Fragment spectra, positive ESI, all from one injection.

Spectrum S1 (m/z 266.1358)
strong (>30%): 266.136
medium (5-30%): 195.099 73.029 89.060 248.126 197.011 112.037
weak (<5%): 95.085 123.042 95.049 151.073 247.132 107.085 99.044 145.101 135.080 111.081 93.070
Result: Likely formula C12H21NO4 ([M+Na]+, ion C12H21NNaO4+). RT = 221 s.
Assigned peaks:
m/z 266.136 C12H21NNaO4+ (precursor)
m/z 248.126 C12H19NNaO3+ (H2O lost)
m/z 195.099 C9H16NaO3+ (C3H5NO lost)
m/z 151.073 C7H12NaO2+
m/z 145.101 C11H13+
m/z 135.080 C9H11O+
m/z 123.042 C5H8NaO2+
m/z 112.037 C3H7NNaO2+
m/z 111.081 C7H11O+
m/z 107.085 C8H11+
m/z 99.044 C5H7O2+
m/z 95.085 C7H11+
m/z 95.049 C6H7O+
m/z 93.070 C7H9+
m/z 89.060 C4H9O2+
m/z 73.029 C3H5O2+

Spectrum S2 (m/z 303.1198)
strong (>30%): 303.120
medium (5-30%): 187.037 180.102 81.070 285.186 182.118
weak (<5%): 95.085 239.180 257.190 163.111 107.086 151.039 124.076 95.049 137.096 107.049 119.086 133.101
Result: Likely formula C15H20O5 ([M+Na]+, ion C15H20NaO5+). RT = 234 s.
Assigned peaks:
m/z 303.120 C15H20NaO5+ (precursor)
m/z 187.037 C9H8NaO3+
m/z 163.111 C11H15O+
m/z 151.039 C8H7O3+
m/z 137.096 C9H13O+
m/z 133.101 C10H13+
m/z 119.086 C9H11+
m/z 107.086 C8H11+
m/z 107.049 C7H7O+
m/z 95.085 C7H11+
m/z 95.049 C6H7O+
m/z 81.070 C6H9+

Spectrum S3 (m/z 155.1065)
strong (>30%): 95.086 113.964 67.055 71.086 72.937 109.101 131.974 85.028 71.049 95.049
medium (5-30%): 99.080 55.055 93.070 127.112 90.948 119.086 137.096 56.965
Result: Composition C9H15O2+; not identified further. RT = 238 s.
Assigned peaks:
m/z 137.096 C9H13O+ (H2O lost)
m/z 127.112 C8H15O+ (CO lost)
m/z 119.086 C9H11+ (2 H2O lost)
m/z 109.101 C8H13+ (CH2O2 lost)
m/z 99.080 C6H11O+ (C3H4O lost)
m/z 95.086 C7H11+ (C2H4O2 lost)
m/z 95.049 C6H7O+ (C3H8O lost)
m/z 93.070 C7H9+ (C2H6O2 lost)
m/z 85.028 C4H5O2+ (C5H10 lost)
m/z 71.086 C5H11+ (C4H4O2 lost)
m/z 71.049 C4H7O+ (C5H8O lost)
m/z 67.055 C5H7+ (C4H8O2 lost)
m/z 55.055 C4H7+
Chance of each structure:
5-pentyl-3H-furan-2-one, CCCCCC1=CCC(=O)O1 as [M+H]+: 10%
4-oxononanoic acid, CCCCCC(=O)CCC(=O)O as [M+H-H2O]+: 6%
something else: 84%

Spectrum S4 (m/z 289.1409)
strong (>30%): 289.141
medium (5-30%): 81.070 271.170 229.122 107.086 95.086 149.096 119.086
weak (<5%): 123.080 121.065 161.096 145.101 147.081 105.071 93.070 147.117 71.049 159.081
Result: Likely formula C15H22O4 ([M+Na]+, ion C15H22NaO4+). RT = 240 s.
Assigned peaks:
m/z 289.141 C15H22NaO4+ (precursor)
m/z 229.122 C15H17O2+ (H5NaO2 lost)
m/z 161.096 C11H13O+
m/z 159.081 C11H11O+
m/z 149.096 C10H13O+
m/z 147.117 C11H15+
m/z 147.081 C10H11O+
m/z 145.101 C11H13+
m/z 123.080 C8H11O+
m/z 121.065 C8H9O+
m/z 119.086 C9H11+
m/z 107.086 C8H11+
m/z 105.071 C8H9+
m/z 95.086 C7H11+
m/z 93.070 C7H9+
m/z 81.070 C6H9+
m/z 71.049 C4H7O+

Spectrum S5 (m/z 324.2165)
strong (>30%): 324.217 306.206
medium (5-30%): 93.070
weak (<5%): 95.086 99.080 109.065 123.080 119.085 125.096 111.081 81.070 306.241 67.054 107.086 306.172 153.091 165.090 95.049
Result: Composition C18H30NO4+; not identified further. RT = 242 s.
Assigned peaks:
m/z 324.217 C18H30NO4+ (precursor)
m/z 306.206 C18H28NO3+ (H2O lost)
m/z 165.090 C10H13O2+
m/z 153.091 C9H13O2+
m/z 125.096 C8H13O+
m/z 123.080 C8H11O+
m/z 119.085 C9H11+
m/z 111.081 C7H11O+
m/z 109.065 C7H9O+
m/z 107.086 C8H11+
m/z 99.080 C6H11O+
m/z 95.086 C7H11+
m/z 95.049 C6H7O+
m/z 93.070 C7H9+
m/z 81.070 C6H9+
m/z 67.054 C5H7+

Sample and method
Source: Homo sapiens
Mass spectrometer: Q Exactive
Study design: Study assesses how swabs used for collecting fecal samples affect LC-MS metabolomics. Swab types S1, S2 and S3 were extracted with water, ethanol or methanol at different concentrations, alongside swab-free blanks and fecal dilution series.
This injection: extract: 100% water; swab type: S2; material: feces; method: C18 RP-UHPLC Q Exactive positive
Dataset: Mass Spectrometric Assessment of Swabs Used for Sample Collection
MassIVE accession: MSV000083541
